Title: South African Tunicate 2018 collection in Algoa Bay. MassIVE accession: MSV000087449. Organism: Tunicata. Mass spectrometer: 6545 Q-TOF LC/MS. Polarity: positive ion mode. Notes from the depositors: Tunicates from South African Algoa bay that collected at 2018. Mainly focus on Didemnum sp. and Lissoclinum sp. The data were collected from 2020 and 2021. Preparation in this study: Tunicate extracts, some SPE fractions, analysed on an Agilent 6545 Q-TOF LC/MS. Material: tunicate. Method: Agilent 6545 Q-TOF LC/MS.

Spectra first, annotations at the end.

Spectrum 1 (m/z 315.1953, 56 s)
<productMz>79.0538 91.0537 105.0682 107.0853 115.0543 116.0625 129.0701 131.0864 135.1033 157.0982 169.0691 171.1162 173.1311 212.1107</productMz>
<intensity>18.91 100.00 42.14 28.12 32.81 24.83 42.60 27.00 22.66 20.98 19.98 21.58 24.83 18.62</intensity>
<ion>"C6H7+" "C7H7+" "" "C8H11+" "C9H7+" "C9H8+•" "C10H9+" "C10H11+" "" "" "" "C13H15+" "" ""</ion>
Spectrum 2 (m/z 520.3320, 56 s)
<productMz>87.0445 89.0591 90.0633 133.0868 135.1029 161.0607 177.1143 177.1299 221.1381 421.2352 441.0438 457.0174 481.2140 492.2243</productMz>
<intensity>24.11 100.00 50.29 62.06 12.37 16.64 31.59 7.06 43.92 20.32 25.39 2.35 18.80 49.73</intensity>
<ion>"C4H7O2+" "C4H9O2+" "" "C6H13O3+" "" "" "C11H15NO+•" "" "C10H21O5+" "" "" "" "" ""</ion>
Spectrum 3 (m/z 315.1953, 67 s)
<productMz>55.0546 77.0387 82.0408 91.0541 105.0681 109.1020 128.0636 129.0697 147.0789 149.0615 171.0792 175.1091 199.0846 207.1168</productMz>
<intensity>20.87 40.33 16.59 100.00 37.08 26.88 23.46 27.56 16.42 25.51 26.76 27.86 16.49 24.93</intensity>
<ion>"C4H7+" "C6H5+" "" "C7H7+" "" "C8H13+" "" "C10H9+" "" "" "" "" "" ""</ion>
Spectrum 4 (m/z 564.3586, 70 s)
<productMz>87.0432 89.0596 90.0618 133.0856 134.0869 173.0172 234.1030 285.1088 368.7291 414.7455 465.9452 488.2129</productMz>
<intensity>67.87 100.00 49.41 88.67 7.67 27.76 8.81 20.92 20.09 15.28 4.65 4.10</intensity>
<ion>"C4H7O2+" "C4H9O2+" "" "C6H13O3+" "" "" "" "" "" "" "" ""</ion>
Spectrum 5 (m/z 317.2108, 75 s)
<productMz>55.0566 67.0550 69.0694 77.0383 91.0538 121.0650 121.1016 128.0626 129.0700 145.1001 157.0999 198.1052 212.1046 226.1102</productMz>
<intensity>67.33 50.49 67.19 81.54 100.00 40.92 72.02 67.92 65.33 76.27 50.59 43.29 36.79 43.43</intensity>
<ion>"" "C5H7+" "C5H9+" "C6H5+" "C7H7+" "C8H9O+" "C9H13+" "C10H8+•" "C10H9+" "C11H13+" "" "" "" ""</ion>
Spectrum 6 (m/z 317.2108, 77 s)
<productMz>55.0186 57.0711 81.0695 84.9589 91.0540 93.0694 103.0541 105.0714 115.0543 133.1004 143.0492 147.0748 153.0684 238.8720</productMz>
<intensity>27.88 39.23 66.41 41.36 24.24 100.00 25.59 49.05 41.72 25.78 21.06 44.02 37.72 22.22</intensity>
<ion>"C3H3O+" "" "C6H9+" "" "C7H7+" "C7H9+" "C8H7+" "" "C9H7+" "C10H13+" "C10H7O+" "" "" ""</ion>
Spectrum 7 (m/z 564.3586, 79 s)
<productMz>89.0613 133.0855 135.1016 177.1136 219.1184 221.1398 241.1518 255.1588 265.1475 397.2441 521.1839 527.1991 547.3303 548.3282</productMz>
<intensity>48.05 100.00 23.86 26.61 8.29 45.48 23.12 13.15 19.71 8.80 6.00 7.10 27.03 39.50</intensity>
<ion>"" "C6H13O3+" "C6H15O3+" "" "" "C13H19NO2+•" "" "C14H23O4+" "" "" "" "" "C24H51O13+ (NH3 lost)" "C23H50NO13+ (CH4 lost)"</ion>
Spectrum 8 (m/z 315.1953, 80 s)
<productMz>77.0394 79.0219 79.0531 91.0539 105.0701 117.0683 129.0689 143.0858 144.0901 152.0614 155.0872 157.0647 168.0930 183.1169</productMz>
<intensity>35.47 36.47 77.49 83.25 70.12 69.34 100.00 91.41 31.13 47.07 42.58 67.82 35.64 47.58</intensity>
<ion>"C6H5+" "" "" "C7H7+" "C8H9+" "" "C10H9+" "C11H11+" "" "C12H8+•" "" "C11H9O+" "C13H12+•" "C14H15+"</ion>
Spectrum 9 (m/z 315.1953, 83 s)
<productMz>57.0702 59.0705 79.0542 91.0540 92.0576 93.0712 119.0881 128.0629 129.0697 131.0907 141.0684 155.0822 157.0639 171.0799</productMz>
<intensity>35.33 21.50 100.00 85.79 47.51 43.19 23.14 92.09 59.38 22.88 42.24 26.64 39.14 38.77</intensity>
<ion>"C4H9+" "" "C6H7+" "C7H7+" "" "" "" "C10H8+•" "C10H9+" "" "" "" "C11H9O+" "C12H11O+"</ion>
Spectrum 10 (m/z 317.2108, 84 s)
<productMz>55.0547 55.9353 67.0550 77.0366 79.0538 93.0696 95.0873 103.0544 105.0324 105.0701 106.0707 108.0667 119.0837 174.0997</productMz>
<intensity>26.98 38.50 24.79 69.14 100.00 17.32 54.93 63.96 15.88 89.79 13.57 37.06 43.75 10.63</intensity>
<ion>"C4H7+" "" "C5H7+" "" "C6H7+" "C7H9+" "" "C8H7+" "" "C8H9+" "" "" "" ""</ion>
Spectrum 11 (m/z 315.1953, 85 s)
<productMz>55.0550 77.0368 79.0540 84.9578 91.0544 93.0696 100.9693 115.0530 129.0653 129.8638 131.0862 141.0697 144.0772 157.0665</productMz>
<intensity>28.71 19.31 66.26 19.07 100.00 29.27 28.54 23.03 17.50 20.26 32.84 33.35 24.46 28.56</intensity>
<ion>"C4H7+" "" "C6H7+" "" "C7H7+" "C7H9+" "" "" "" "" "C10H11+" "C11H9+" "" ""</ion>
Spectrum 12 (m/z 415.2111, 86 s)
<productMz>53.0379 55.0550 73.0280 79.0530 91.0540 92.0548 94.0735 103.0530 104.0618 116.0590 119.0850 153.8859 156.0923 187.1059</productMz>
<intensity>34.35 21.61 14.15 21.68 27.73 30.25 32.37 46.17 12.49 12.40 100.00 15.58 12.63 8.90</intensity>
<ion>"C4H5+" "C4H7+" "C3H5O2+" "" "C7H7+" "" "" "" "C8H8+•" "" "C9H11+" "" "C12H12+•" ""</ion>
Spectrum 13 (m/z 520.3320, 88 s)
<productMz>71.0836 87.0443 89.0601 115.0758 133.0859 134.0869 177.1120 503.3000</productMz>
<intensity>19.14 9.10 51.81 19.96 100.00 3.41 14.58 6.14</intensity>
<ion>"" "C4H7O2+" "C4H9O2+" "" "C6H13O3+" "" "C8H17O4+" ""</ion>
Spectrum 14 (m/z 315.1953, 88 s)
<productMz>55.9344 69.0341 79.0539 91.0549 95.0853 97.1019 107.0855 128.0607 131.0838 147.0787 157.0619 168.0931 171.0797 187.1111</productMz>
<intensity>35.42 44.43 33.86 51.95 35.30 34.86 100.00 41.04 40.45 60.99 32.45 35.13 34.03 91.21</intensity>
<ion>"" "C4H5O+" "C6H7+" "C7H7+" "C7H11+" "C7H13+" "C8H11+" "" "" "" "" "C13H12+•" "C12H11O+" "C13H15O+"</ion>
Spectrum 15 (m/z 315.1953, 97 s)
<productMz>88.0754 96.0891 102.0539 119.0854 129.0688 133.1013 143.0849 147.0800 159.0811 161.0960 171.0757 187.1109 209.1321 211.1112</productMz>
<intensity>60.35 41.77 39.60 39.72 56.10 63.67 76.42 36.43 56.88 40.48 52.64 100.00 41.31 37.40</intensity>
<ion>"" "" "" "C9H11+" "C10H9+" "C10H13+" "C11H11+" "C10H11O+" "C11H11O+" "C11H13O+" "" "C13H15O+" "C16H17+" "C15H15O+"</ion>
Spectrum 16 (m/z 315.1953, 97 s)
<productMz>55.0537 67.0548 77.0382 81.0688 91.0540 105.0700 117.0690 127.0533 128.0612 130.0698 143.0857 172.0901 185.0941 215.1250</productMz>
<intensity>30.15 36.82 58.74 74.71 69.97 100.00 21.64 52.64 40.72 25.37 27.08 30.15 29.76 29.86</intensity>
<ion>"C4H7+" "C5H7+" "C6H5+" "" "C7H7+" "C8H9+" "C9H9+" "C10H7+" "C10H8+•" "" "C11H11+" "" "" ""</ion>
Spectrum 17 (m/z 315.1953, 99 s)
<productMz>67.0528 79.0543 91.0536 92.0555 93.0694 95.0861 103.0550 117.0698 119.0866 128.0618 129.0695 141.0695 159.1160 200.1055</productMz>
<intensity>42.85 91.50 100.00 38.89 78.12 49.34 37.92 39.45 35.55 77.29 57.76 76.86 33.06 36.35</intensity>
<ion>"" "C6H7+" "C7H7+" "" "C7H9+" "C7H11+" "C8H7+" "C9H9+" "" "C10H8+•" "C10H9+" "C11H9+" "C12H15+" ""</ion>
Spectrum 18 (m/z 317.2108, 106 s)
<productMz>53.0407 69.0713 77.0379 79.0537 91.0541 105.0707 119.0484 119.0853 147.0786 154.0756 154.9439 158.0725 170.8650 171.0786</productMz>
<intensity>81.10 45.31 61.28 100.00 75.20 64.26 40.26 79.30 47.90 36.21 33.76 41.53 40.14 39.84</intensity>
<ion>"" "" "C6H5+" "C6H7+" "C7H7+" "C8H9+" "C8H7O+" "C9H11+" "" "" "" "C11H10O+•" "" ""</ion>
Spectrum 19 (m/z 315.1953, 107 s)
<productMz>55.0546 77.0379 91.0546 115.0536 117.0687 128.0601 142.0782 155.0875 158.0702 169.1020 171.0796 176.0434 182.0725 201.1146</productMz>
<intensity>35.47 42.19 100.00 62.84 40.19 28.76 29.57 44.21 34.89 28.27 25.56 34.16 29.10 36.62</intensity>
<ion>"C4H7+" "C6H5+" "C7H7+" "C9H7+" "" "" "C11H10+•" "" "" "C13H13+" "C12H11O+" "" "C13H10O+•" ""</ion>
Spectrum 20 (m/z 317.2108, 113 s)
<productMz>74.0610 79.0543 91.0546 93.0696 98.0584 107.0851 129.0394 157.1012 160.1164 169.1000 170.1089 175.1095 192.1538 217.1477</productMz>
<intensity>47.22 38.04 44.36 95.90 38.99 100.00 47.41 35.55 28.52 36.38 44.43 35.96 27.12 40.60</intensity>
<ion>"" "C6H7+" "C7H7+" "C7H9+" "" "C8H11+" "" "C12H13+" "" "" "C13H14+•" "" "" ""</ion>

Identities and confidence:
1 (315.1953): Ion formula C20H27O3+; adduct and structure open. (p = 1.00)
2 (520.3320): Ion formula C22H50NO12+; adduct and structure open. Class: Organooxygen compounds. (p = 0.98)
3 (315.1953): Ion formula C20H27O3+; adduct and structure open. (p = 1.00)
4 (564.3586): Ion formula C24H54NO13+; adduct and structure open.
5 (317.2108): Ion formula C20H29O3+; adduct and structure open. (p = 1.00)
6 (317.2108): Ion formula C20H29O3+; adduct and structure open. (p = 0.99)
7 (564.3586): Ion formula C24H54NO13+; adduct and structure open. (p = 0.96)
8 (315.1953): Ion formula C20H27O3+; adduct and structure open. (p = 0.99)
9 (315.1953): Ion formula C20H27O3+; adduct and structure open.
Structure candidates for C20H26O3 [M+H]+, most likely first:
C#CC1(O)CCC2C3CCC4=CC(=O)CCC4(O)C3CCC21C, p=18%
not listed, p=82%
10 (317.2108): Ion formula C20H29O3+; adduct and structure open.
Structure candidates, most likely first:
PGI2, CCCCCC(O)C=CC1C(O)CC2OC(=CCCCC(=O)O)CC21 as [M+H-2H2O]+, p=24%
Flexibilide, C=C1C(=O)OC2CC1CCC1(C)OC1CCC(C)=CCCC2(C)O as [M+H-H2O]+, p=7%
CC=C(C=O)CCC1(C)C(C)CCC23COC(=O)C2=CCCC31 as [M+H]+, p=7%
not listed, p=62%
11 (315.1953): Ion formula C20H27O3+; adduct and structure open. (p = 1.00)
12 (415.2111): Ion formula C24H31O6+; adduct and structure open.
Structure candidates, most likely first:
Schizandrin, COc1cc2c(c(OC)c1OC)-c1c(cc(OC)c(OC)c1OC)CC(C)(O)C(C)C2 as [M+H-H2O]+, p=17%
Dimethyldibenzylidene sorbitol, Cc1ccc(C2OC3COC(c4ccc(C)c(C)c4)OC3C(C(O)CO)O2)cc1C as [M+H]+, p=6%
CCc1ccc(C2OC3COC(c4ccc(CC)cc4)OC3C(C(O)CO)O2)cc1 as [M+H]+, p=5%
not listed, p=72%
13 (520.3320): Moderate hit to undecaethylene glycol, C(COCCOCCOCCOCCOCCOCCO)OCCOCCOCCOCCO; C22H46O12 as [M+NH4]+. The formula is firmer than the structure. Compound class: Organooxygen compounds.
14 (315.1953): C20H27O3+; most likely C20H26O3 as [M+H]+. No structure assigned.
Structure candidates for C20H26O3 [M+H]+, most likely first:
CC(C)c1ccc2c(c1)C(=O)CC1C(C)(C(=O)O)CCCC21C, p=40%
not listed, p=60%
15 (315.1953): Ion formula C20H27O3+; adduct and structure open.
Structure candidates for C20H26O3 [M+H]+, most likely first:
CC(C)c1ccc2c(c1)C(=O)CC1C(C)(C(=O)O)CCCC21C, p=10%
3,4-Seco-Sonderianic Acid, C=Cc1c(C)c(O)cc2c1CCC(C(=C)C)C2(C)CCC(=O)O, p=4%
not listed, p=86%
16 (315.1953): Ion formula C20H27O3+; adduct and structure open. (p = 0.98)
17 (315.1953): Ion formula C20H27O3+; adduct and structure open.
18 (317.2108): Ion formula C20H29O3+; adduct and structure open.
Structure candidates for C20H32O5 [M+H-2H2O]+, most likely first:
Prostaglandin H2, CCCCCC(O)C=CC1C2CC(OO2)C1CC=CCCCC(=O)O, p=8%
PGI2, CCCCCC(O)C=CC1C(O)CC2OC(=CCCCC(=O)O)CC21, p=6%
PGD2 (LMFA03010004), CCCCCC(O)C=CC1C(=O)CC(O)C1CC=CCCCC(=O)O, p=3%
not listed, p=83%
19 (315.1953): Ion formula C20H27O3+; adduct and structure open.
20 (317.2108): Ion formula C20H29O3+; adduct and structure open.
